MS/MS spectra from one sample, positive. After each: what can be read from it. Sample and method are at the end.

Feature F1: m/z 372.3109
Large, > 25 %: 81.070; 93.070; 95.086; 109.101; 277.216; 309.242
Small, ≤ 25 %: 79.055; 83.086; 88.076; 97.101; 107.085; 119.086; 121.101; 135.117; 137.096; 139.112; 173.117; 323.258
Ion formula probably C21H42NO4+. (p = 0.86). It comes off at 13.8 min.
Assigned peaks: 79.055: C6H7+; 81.070: C6H9+; 83.086: C6H11+; 93.070: C7H9+; 95.086: C7H11+; 97.101: C7H13+; 107.085: C8H11+; 109.101: C8H13+; 119.086: C9H11+; 121.101: C9H13+; 135.117: C10H15+; 137.096: C9H13O+; 139.112: C9H15O+; 173.117: C9H17O3+; 277.216: C18H29O2+ loss of C3H13NO2; 309.242: C19H33O3+ loss of C2H9NO; 323.258: C20H35O3+ loss of CH7NO

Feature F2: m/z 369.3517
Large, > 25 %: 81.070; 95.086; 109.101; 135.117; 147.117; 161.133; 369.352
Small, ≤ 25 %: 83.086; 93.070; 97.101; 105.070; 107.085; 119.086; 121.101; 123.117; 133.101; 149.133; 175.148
The ion is C27H45+. (p = 1.00). It comes off at 13.8 min.
Assigned peaks: 81.070: C6H9+; 83.086: C6H11+; 93.070: C7H9+; 95.086: C7H11+; 97.101: C7H13+; 105.070: C8H9+; 107.085: C8H11+; 109.101: C8H13+; 119.086: C9H11+; 121.101: C9H13+; 123.117: C9H15+; 133.101: C10H13+; 135.117: C10H15+; 147.117: C11H15+; 149.133: C11H17+; 161.133: C12H17+; 175.148: C13H19+; 369.352: C27H45+ precursor

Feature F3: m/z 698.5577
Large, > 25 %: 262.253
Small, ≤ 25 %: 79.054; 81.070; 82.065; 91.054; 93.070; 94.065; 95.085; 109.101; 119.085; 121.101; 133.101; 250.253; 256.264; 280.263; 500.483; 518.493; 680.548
Ion C40H76NO8+, likely [M+H]+ of C40H75NO8; structure open. Likely class: Sphingolipids. (p = 0.99). It comes off at 13.9 min.
Assigned peaks: 81.070: C6H9+; 93.070: C7H9+; 94.065: C6H8N+; 95.085: C7H11+; 250.253: C17H32N+; 256.264: C16H34NO+; 262.253: C18H32N+; 280.263: C18H34NO+; 500.483: C34H62NO+; 518.493: C34H64NO2+; 680.548: C40H74NO7+ loss of H2O

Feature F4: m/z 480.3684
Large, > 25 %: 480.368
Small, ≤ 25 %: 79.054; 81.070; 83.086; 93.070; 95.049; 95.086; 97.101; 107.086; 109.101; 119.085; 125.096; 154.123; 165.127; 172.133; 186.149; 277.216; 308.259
Formula C28H49NO5 ([M+H]+), rings plus double bonds: 5. No structure assigned. It comes off at 13.9 min.
Assigned peaks: 79.054: C6H7+; 81.070: C6H9+; 83.086: C6H11+; 93.070: C7H9+; 95.049: C6H7O+; 95.086: C7H11+; 97.101: C7H13+; 107.086: C8H11+; 109.101: C8H13+; 119.085: C9H11+; 125.096: C8H13O+; 154.123: C9H16NO+; 165.127: C11H17O+; 172.133: C9H18NO2+; 186.149: C10H20NO2+; 277.216: C18H29O2+; 308.259: C19H34NO2+; 480.368: C28H50NO5+ precursor

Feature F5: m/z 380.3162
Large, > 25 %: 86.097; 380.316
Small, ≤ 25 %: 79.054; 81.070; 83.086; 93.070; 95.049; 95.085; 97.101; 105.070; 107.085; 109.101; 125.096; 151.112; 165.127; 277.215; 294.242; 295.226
The ion is C23H42NO3+. (p = 0.97). It comes off at 14.0 min.
Assigned peaks: 79.054: C6H7+; 81.070: C6H9+; 83.086: C6H11+; 86.097: C5H12N+; 93.070: C7H9+; 95.049: C6H7O+; 95.085: C7H11+; 97.101: C7H13+; 105.070: C8H9+; 107.085: C8H11+; 109.101: C8H13+; 125.096: C8H13O+; 151.112: C10H15O+; 165.127: C11H17O+; 277.215: C18H29O2+; 294.242: C18H32NO2+ loss of C5H10O; 295.226: C18H31O3+ loss of C5H11N; 380.316: C23H42NO3+ precursor

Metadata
Organism or sample type: Solanum lycopersicum
Acquired on: Q Exactive
Material: Seedling
Method: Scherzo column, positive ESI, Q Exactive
Extract: methanol-water (1:1)
Time: 1 days post planting
Project: Tomato Endophyte Positive Mode
Repository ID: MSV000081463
